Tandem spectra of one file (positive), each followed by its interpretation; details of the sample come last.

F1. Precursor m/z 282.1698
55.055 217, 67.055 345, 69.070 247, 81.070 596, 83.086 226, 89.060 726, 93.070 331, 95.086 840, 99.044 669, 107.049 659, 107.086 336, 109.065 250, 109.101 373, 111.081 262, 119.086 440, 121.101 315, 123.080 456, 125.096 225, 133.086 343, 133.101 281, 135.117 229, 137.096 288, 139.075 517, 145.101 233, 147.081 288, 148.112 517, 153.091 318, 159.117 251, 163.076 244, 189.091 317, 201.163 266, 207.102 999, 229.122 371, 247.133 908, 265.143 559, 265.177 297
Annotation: Composition C15H24NO4+; not identified further. tR 3.1 min.
Fragment ions: 55.055 = C4H7+; 67.055 = C5H7+; 69.070 = C5H9+; 81.070 = C6H9+; 83.086 = C6H11+; 93.070 = C7H9+; 95.086 = C7H11+; 99.044 = C5H7O2+; 107.049 = C7H7O+; 107.086 = C8H11+; 109.065 = C7H9O+; 109.101 = C8H13+; 111.081 = C7H11O+; 119.086 = C9H11+; 121.101 = C9H13+; 123.080 = C8H11O+; 125.096 = C8H13O+; 133.101 = C10H13+; 135.117 = C10H15+; 137.096 = C9H13O+; 139.075 = C8H11O2+; 145.101 = C11H13+; 147.081 = C10H11O+; 153.091 = C9H13O2+; 159.117 = C12H15+; 163.076 = C10H11O2+; 189.091 = C12H13O2+; 207.102 = C12H15O3+; 229.122 = C15H17O2+; 247.133 = C15H19O3+; 265.143 = C15H21O4+

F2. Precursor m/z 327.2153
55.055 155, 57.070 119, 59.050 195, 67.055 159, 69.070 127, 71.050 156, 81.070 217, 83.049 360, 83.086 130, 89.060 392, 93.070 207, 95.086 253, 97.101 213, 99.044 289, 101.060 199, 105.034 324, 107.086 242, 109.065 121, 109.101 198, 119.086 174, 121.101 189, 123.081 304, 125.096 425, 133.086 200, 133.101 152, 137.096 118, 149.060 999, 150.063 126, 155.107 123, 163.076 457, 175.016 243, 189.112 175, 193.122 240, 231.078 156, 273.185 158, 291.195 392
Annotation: C18H31O5+; most likely C18H30O5 as [M+H]+. No structure assigned. tR 3.0 min.
Fragment ions: 55.055 = C4H7+; 57.070 = C4H9+; 59.050 = C3H7O+; 67.055 = C5H7+; 69.070 = C5H9+; 71.050 = C4H7O+; 81.070 = C6H9+; 83.049 = C5H7O+; 83.086 = C6H11+; 93.070 = C7H9+; 95.086 = C7H11+; 97.101 = C7H13+; 99.044 = C5H7O2+; 101.060 = C5H9O2+; 105.034 = C7H5O+; 107.086 = C8H11+; 109.065 = C7H9O+; 109.101 = C8H13+; 119.086 = C9H11+; 121.101 = C9H13+; 123.081 = C8H11O+; 125.096 = C8H13O+; 133.101 = C10H13+; 137.096 = C9H13O+; 149.060 = C9H9O2+; 155.107 = C9H15O2+; 163.076 = C10H11O2+; 189.112 = C9H17O4+; 193.122 = C12H17O2+; 273.185 = C18H25O2+; 291.195 = C18H27O3+

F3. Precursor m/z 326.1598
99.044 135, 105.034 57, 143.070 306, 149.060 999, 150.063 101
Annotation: C16H24NO6+; most likely C16H20O6 as [M+NH4]+. No structure assigned. tR 3.1 min.
Chance of each structure for C16H20O6 [M+NH4]+: CC(=O)CCC(=O)OCCOCCOC(=O)c1ccccc1 (in silico), p=20%; not listed, p=80%
Fragment ions: 99.044 = C5H7O2+; 105.034 = C7H5O+; 143.070 = C7H11O3+; 149.060 = C9H9O2+

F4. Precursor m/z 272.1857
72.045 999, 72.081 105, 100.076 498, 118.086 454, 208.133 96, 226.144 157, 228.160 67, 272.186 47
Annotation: Composition C14H26NO4+; not identified further. tR 3.0 min.
Fragment ions: 72.045 = C3H6NO+; 72.081 = C4H10N+; 100.076 = C5H10NO+; 118.086 = C5H12NO2+; 208.133 = C12H18NO2+; 226.144 = C12H20NO3+; 228.160 = C12H22NO3+; 272.186 = C14H26NO4+ (precursor)

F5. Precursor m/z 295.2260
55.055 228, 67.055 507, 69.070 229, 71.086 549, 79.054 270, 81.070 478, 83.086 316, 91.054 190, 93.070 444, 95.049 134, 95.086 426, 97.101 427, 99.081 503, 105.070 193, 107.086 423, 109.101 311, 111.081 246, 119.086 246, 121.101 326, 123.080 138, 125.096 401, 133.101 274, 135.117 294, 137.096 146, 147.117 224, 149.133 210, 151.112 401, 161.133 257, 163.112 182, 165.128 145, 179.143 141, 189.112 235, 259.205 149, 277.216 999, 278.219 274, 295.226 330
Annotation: Composition C18H31O3+; not identified further. Possibly formed in the source. tR 3.0 min.
Fragment ions: 55.055 = C4H7+; 67.055 = C5H7+; 69.070 = C5H9+; 71.086 = C5H11+; 79.054 = C6H7+; 81.070 = C6H9+; 83.086 = C6H11+; 91.054 = C7H7+; 93.070 = C7H9+; 95.049 = C6H7O+; 95.086 = C7H11+; 97.101 = C7H13+; 99.081 = C6H11O+; 105.070 = C8H9+; 107.086 = C8H11+; 109.101 = C8H13+; 111.081 = C7H11O+; 119.086 = C9H11+; 121.101 = C9H13+; 123.080 = C8H11O+; 125.096 = C8H13O+; 133.101 = C10H13+; 135.117 = C10H15+; 137.096 = C9H13O+; 147.117 = C11H15+; 149.133 = C11H17+; 151.112 = C10H15O+; 161.133 = C12H17+; 163.112 = C11H15O+; 165.128 = C11H17O+; 179.143 = C12H19O+; 259.205 = C18H27O+; 277.216 = C18H29O2+; 295.226 = C18H31O3+ (precursor)

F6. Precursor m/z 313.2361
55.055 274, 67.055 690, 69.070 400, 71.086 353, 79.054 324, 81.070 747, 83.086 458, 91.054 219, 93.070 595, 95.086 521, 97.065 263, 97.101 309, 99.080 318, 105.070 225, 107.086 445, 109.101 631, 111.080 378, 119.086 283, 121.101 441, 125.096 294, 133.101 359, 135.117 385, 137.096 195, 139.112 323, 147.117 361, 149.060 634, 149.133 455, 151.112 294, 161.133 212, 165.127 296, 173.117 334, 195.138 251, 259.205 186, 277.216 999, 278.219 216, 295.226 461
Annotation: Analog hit: FA 18:2;O3 | [M+H-H2O]+ | delta +2.0157 | +H2. Ion formula C18H33O4+. Reads as two more hydrogens (a reduced form). The scaffold is a hypothesis. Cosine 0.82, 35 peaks. tR 3.0 min.
Fragment ions: 55.055 = C4H7+; 67.055 = C5H7+; 69.070 = C5H9+; 71.086 = C5H11+; 79.054 = C6H7+; 81.070 = C6H9+; 83.086 = C6H11+; 91.054 = C7H7+; 93.070 = C7H9+; 95.086 = C7H11+; 97.065 = C6H9O+; 97.101 = C7H13+; 99.080 = C6H11O+; 105.070 = C8H9+; 107.086 = C8H11+; 109.101 = C8H13+; 111.080 = C7H11O+; 119.086 = C9H11+; 121.101 = C9H13+; 125.096 = C8H13O+; 133.101 = C10H13+; 135.117 = C10H15+; 137.096 = C9H13O+; 139.112 = C9H15O+; 147.117 = C11H15+; 149.133 = C11H17+; 151.112 = C10H15O+; 161.133 = C12H17+; 165.127 = C11H17O+; 195.138 = C12H19O2+; 259.205 = C18H27O+; 277.216 = C18H29O2+; 295.226 = C18H31O3+

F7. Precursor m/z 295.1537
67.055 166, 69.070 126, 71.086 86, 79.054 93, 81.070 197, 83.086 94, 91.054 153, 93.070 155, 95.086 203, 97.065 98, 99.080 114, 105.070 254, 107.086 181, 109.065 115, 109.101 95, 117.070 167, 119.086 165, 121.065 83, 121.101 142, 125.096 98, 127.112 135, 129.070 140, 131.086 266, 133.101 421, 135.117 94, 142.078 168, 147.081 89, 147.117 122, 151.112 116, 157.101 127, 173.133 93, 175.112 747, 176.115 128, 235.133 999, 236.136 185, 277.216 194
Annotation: C16H23O5+; most likely C16H22O5 as [M+H]+. No structure assigned. tR 3.1 min.
Fragment ions: 67.055 = C5H7+; 69.070 = C5H9+; 71.086 = C5H11+; 79.054 = C6H7+; 81.070 = C6H9+; 83.086 = C6H11+; 91.054 = C7H7+; 93.070 = C7H9+; 95.086 = C7H11+; 97.065 = C6H9O+; 99.080 = C6H11O+; 105.070 = C8H9+; 107.086 = C8H11+; 109.065 = C7H9O+; 109.101 = C8H13+; 117.070 = C9H9+; 119.086 = C9H11+; 121.065 = C8H9O+; 121.101 = C9H13+; 125.096 = C8H13O+; 127.112 = C8H15O+; 129.070 = C10H9+; 131.086 = C10H11+; 133.101 = C10H13+; 135.117 = C10H15+; 142.078 = C11H10+•; 147.081 = C10H11O+; 147.117 = C11H15+; 151.112 = C10H15O+; 157.101 = C12H13+; 173.133 = C13H17+; 175.112 = C12H15O+; 235.133 = C14H19O3+

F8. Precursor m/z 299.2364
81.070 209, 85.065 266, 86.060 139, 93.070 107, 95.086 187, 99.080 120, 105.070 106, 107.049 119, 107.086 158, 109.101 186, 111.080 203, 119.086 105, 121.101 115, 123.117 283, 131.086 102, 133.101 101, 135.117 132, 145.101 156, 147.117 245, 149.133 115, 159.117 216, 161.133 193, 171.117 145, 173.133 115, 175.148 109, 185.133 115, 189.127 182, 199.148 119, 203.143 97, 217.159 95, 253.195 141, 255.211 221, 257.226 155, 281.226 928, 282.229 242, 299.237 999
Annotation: Composition C21H31O+; not identified further. Likely class: Steroids and steroid derivatives. tR 2.9 min.
Fragment ions: 81.070 = C6H9+; 85.065 = C5H9O+; 93.070 = C7H9+; 95.086 = C7H11+; 99.080 = C6H11O+; 105.070 = C8H9+; 107.049 = C7H7O+; 107.086 = C8H11+; 109.101 = C8H13+; 111.080 = C7H11O+; 119.086 = C9H11+; 121.101 = C9H13+; 123.117 = C9H15+; 131.086 = C10H11+; 133.101 = C10H13+; 135.117 = C10H15+; 145.101 = C11H13+; 147.117 = C11H15+; 149.133 = C11H17+; 159.117 = C12H15+; 161.133 = C12H17+; 171.117 = C13H15+; 173.133 = C13H17+; 175.148 = C13H19+; 185.133 = C14H17+; 189.127 = C13H17O+; 199.148 = C15H19+; 203.143 = C14H19O+; 217.159 = C15H21O+; 253.195 = C19H25+; 255.211 = C19H27+; 257.226 = C19H29+; 281.226 = C21H29+; 299.237 = C21H31O+ (precursor)

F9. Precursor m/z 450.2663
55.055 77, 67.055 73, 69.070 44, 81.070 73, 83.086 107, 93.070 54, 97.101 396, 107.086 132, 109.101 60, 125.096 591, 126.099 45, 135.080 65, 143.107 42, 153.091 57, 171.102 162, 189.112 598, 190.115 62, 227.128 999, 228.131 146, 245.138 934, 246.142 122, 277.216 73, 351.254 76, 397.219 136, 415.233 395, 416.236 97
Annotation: Best ion formula, uncertain: C21H40NO9+. tR 3.1 min.
Fragment ions: 55.055 = C4H7+; 67.055 = C5H7+; 69.070 = C5H9+; 81.070 = C6H9+; 83.086 = C6H11+; 93.070 = C7H9+; 97.101 = C7H13+; 107.086 = C8H11+; 109.101 = C8H13+; 125.096 = C8H13O+; 135.080 = C9H11O+; 143.107 = C8H15O2+; 153.091 = C9H13O2+; 171.102 = C9H15O3+; 189.112 = C9H17O4+; 227.128 = C12H19O4+; 245.138 = C12H21O5+; 277.216 = C18H29O2+; 397.219 = C21H33O7+; 415.233 = C21H35O8+

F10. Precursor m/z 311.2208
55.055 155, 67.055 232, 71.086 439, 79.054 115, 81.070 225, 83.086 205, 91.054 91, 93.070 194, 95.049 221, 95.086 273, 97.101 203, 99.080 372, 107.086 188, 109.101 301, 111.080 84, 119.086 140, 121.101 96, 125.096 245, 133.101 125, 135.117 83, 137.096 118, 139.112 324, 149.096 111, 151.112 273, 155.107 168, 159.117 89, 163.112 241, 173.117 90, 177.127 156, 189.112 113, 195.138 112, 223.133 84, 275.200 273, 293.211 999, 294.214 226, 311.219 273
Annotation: Composition C18H31O4+; not identified further. tR 3.1 min.
Fragment ions: 55.055 = C4H7+; 67.055 = C5H7+; 71.086 = C5H11+; 79.054 = C6H7+; 81.070 = C6H9+; 83.086 = C6H11+; 91.054 = C7H7+; 93.070 = C7H9+; 95.049 = C6H7O+; 95.086 = C7H11+; 97.101 = C7H13+; 99.080 = C6H11O+; 107.086 = C8H11+; 109.101 = C8H13+; 111.080 = C7H11O+; 119.086 = C9H11+; 121.101 = C9H13+; 125.096 = C8H13O+; 133.101 = C10H13+; 135.117 = C10H15+; 137.096 = C9H13O+; 139.112 = C9H15O+; 149.096 = C10H13O+; 151.112 = C10H15O+; 155.107 = C9H15O2+; 159.117 = C12H15+; 163.112 = C11H15O+; 173.117 = C9H17O3+; 177.127 = C12H17O+; 189.112 = C9H17O4+; 195.138 = C12H19O2+; 223.133 = C13H19O3+; 275.200 = C18H27O2+; 293.211 = C18H29O3+; 311.219 = C18H31O4+ (precursor)

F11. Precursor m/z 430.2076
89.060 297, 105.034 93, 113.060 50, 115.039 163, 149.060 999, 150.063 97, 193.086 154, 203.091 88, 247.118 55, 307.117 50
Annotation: C20H32NO9+; most likely C20H28O9 as [M+NH4]+. No structure assigned. Likely class: Benzene and substituted derivatives. tR 3.1 min.
Chance of each structure for C20H28O9 [M+NH4]+: O=C(CCCC(=O)OCCOCCOC(=O)c1ccccc1)OCCOCCO (in silico), p=12%; not listed, p=88%
Fragment ions: 89.060 = C4H9O2+; 105.034 = C7H5O+; 113.060 = C6H9O2+; 115.039 = C5H7O3+; 149.060 = C9H9O2+; 193.086 = C11H13O3+; 203.091 = C9H15O5+; 247.118 = C11H19O6+

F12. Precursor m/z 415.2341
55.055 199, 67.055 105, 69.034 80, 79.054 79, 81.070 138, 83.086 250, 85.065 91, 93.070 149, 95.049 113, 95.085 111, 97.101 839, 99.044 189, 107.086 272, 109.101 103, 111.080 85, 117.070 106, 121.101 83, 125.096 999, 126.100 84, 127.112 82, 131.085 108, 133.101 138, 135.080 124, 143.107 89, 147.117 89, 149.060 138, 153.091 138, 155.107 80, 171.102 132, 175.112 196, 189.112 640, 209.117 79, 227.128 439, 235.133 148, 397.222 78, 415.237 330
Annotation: Composition C21H35O8+; not identified further. tR 3.1 min.
Fragment ions: 55.055 = C4H7+; 67.055 = C5H7+; 69.034 = C4H5O+; 79.054 = C6H7+; 81.070 = C6H9+; 83.086 = C6H11+; 85.065 = C5H9O+; 93.070 = C7H9+; 95.049 = C6H7O+; 95.085 = C7H11+; 97.101 = C7H13+; 99.044 = C5H7O2+; 107.086 = C8H11+; 109.101 = C8H13+; 111.080 = C7H11O+; 117.070 = C9H9+; 121.101 = C9H13+; 125.096 = C8H13O+; 127.112 = C8H15O+; 131.085 = C10H11+; 133.101 = C10H13+; 135.080 = C9H11O+; 143.107 = C8H15O2+; 147.117 = C11H15+; 149.060 = C9H9O2+; 153.091 = C9H13O2+; 155.107 = C9H15O2+; 171.102 = C9H15O3+; 175.112 = C12H15O+; 189.112 = C9H17O4+; 209.117 = C12H17O3+; 227.128 = C12H19O4+; 235.133 = C14H19O3+; 397.222 = C21H33O7+; 415.237 = C21H35O8+ (precursor)

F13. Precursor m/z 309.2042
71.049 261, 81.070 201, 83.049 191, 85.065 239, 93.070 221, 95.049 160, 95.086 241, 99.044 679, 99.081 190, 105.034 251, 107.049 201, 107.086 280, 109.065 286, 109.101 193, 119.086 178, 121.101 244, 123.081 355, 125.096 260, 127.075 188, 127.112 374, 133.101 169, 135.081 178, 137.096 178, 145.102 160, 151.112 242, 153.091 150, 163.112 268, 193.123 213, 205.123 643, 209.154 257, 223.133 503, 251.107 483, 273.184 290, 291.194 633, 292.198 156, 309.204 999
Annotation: Composition C18H29O4+; not identified further. tR 2.9 min.
Fragment ions: 71.049 = C4H7O+; 81.070 = C6H9+; 83.049 = C5H7O+; 85.065 = C5H9O+; 93.070 = C7H9+; 95.049 = C6H7O+; 95.086 = C7H11+; 99.044 = C5H7O2+; 99.081 = C6H11O+; 105.034 = C7H5O+; 107.049 = C7H7O+; 107.086 = C8H11+; 109.065 = C7H9O+; 109.101 = C8H13+; 119.086 = C9H11+; 121.101 = C9H13+; 123.081 = C8H11O+; 125.096 = C8H13O+; 127.075 = C7H11O2+; 127.112 = C8H15O+; 133.101 = C10H13+; 135.081 = C9H11O+; 137.096 = C9H13O+; 145.102 = C11H13+; 151.112 = C10H15O+; 153.091 = C9H13O2+; 163.112 = C11H15O+; 193.123 = C12H17O2+; 205.123 = C13H17O2+; 209.154 = C13H21O2+; 223.133 = C13H19O3+; 273.184 = C18H25O2+; 291.194 = C18H27O3+; 309.204 = C18H29O4+ (precursor)

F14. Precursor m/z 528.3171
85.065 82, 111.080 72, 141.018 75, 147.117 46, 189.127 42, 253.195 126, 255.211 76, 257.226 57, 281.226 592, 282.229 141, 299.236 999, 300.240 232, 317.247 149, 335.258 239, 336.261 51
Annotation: C27H46NO9+; most likely C27H42O9 as [M+NH4]+. No structure assigned. tR 2.9 min.
Fragment ions: 85.065 = C5H9O+; 111.080 = C7H11O+; 141.018 = C6H5O4+; 147.117 = C11H15+; 189.127 = C13H17O+; 253.195 = C19H25+; 255.211 = C19H27+; 257.226 = C19H29+; 281.226 = C21H29+; 299.236 = C21H31O+; 317.247 = C21H33O2+; 335.258 = C21H35O3+

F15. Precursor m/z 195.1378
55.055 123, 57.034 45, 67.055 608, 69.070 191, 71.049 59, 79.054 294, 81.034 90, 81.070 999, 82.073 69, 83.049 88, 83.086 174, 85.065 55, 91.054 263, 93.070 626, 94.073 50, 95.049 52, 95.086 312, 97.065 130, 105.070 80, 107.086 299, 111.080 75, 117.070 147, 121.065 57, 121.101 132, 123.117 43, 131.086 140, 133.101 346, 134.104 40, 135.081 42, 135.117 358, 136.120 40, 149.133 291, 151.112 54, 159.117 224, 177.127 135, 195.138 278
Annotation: Composition C12H19O2+; not identified further. tR 3.0 min.
Fragment ions: 55.055 = C4H7+; 57.034 = C3H5O+; 67.055 = C5H7+; 69.070 = C5H9+; 71.049 = C4H7O+; 79.054 = C6H7+; 81.034 = C5H5O+; 81.070 = C6H9+; 83.049 = C5H7O+; 83.086 = C6H11+; 85.065 = C5H9O+; 91.054 = C7H7+; 93.070 = C7H9+; 95.049 = C6H7O+; 95.086 = C7H11+; 97.065 = C6H9O+; 105.070 = C8H9+; 107.086 = C8H11+; 111.080 = C7H11O+; 117.070 = C9H9+; 121.065 = C8H9O+; 121.101 = C9H13+; 123.117 = C9H15+; 131.086 = C10H11+; 133.101 = C10H13+; 135.081 = C9H11O+; 135.117 = C10H15+; 149.133 = C11H17+; 151.112 = C10H15O+; 159.117 = C12H15+; 177.127 = C12H17O+; 195.138 = C12H19O2+ (precursor)

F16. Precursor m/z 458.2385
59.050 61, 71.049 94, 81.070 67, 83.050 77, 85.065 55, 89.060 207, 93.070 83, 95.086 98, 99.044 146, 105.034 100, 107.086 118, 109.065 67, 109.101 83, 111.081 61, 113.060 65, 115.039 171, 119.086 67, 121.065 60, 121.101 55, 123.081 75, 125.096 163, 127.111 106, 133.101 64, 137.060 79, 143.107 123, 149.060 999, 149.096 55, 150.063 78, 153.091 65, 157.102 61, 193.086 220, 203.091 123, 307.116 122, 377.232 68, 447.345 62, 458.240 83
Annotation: C22H36NO9+; most likely C22H32O9 as [M+NH4]+. No structure assigned. tR 3.1 min.
Fragment ions: 59.050 = C3H7O+; 71.049 = C4H7O+; 81.070 = C6H9+; 83.050 = C5H7O+; 85.065 = C5H9O+; 89.060 = C4H9O2+; 93.070 = C7H9+; 95.086 = C7H11+; 99.044 = C5H7O2+; 105.034 = C7H5O+; 107.086 = C8H11+; 109.065 = C7H9O+; 109.101 = C8H13+; 111.081 = C7H11O+; 113.060 = C6H9O2+; 115.039 = C5H7O3+; 119.086 = C9H11+; 121.065 = C8H9O+; 121.101 = C9H13+; 123.081 = C8H11O+; 125.096 = C8H13O+; 127.111 = C8H15O+; 133.101 = C10H13+; 137.060 = C8H9O2+; 143.107 = C8H15O2+; 149.060 = C9H9O2+; 149.096 = C10H13O+; 153.091 = C9H13O2+; 157.102 = C12H13+; 193.086 = C11H13O3+; 203.091 = C9H15O5+; 458.240 = C22H36NO9+ (precursor)

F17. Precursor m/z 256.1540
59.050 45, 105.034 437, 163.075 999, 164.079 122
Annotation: C13H22NO4+; most likely C13H18O4 as [M+NH4]+. No structure assigned. Likely class: Benzene and substituted derivatives. tR 2.9 min.
Chance of each structure for C13H18O4 [M+NH4]+: 1-(2-hydroxypropoxy)propan-2-yl benzoate, CC(O)COCC(C)OC(=O)c1ccccc1, p=13%; 1-(1-hydroxypropan-2-yloxy)propan-2-yl benzoate, CC(CO)OCC(C)OC(=O)c1ccccc1, p=10%; 2-(2-hydroxypropoxy)propyl benzoate, CC(O)COC(C)COC(=O)c1ccccc1, p=4%; 2-(1-hydroxypropan-2-yloxy)propyl benzoate, CC(CO)OC(C)COC(=O)c1ccccc1, p=3%; not listed, p=70%
Fragment ions: 59.050 = C3H7O+; 105.034 = C7H5O+; 163.075 = C10H11O2+

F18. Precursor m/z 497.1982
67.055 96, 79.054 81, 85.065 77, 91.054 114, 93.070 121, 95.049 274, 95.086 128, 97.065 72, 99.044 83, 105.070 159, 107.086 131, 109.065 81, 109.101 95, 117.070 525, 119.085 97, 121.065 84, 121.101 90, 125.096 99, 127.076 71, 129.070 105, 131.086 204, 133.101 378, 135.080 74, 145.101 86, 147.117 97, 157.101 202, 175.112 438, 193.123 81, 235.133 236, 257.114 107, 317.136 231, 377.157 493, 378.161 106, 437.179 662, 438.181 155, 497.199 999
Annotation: C22H34NaO11+; most likely C22H34O11 as [M+Na]+. No structure assigned. tR 3.1 min.
Fragment ions: 67.055 = C5H7+; 79.054 = C6H7+; 85.065 = C5H9O+; 91.054 = C7H7+; 93.070 = C7H9+; 95.049 = C6H7O+; 95.086 = C7H11+; 97.065 = C6H9O+; 99.044 = C5H7O2+; 105.070 = C8H9+; 107.086 = C8H11+; 109.065 = C7H9O+; 109.101 = C8H13+; 117.070 = C9H9+; 119.085 = C9H11+; 121.065 = C8H9O+; 121.101 = C9H13+; 125.096 = C8H13O+; 127.076 = C7H11O2+; 129.070 = C10H9+; 131.086 = C10H11+; 133.101 = C10H13+; 135.080 = C9H11O+; 145.101 = C11H13+; 147.117 = C11H15+; 157.101 = C12H13+; 175.112 = C12H15O+; 193.123 = C12H17O2+; 235.133 = C14H19O3+; 257.114 = C14H18NaO3+; 317.136 = C16H22NaO5+; 437.179 = C20H30NaO9+; 497.199 = C22H34NaO11+ (precursor)

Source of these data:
Organism or sample type: Homo sapiens
Mass spectrometer: Q Exactive
Sample: method: C18 reverse phase, positive ESI, Q Exactive; extract: ethanol-water (9:1); time: day 5; material: feces
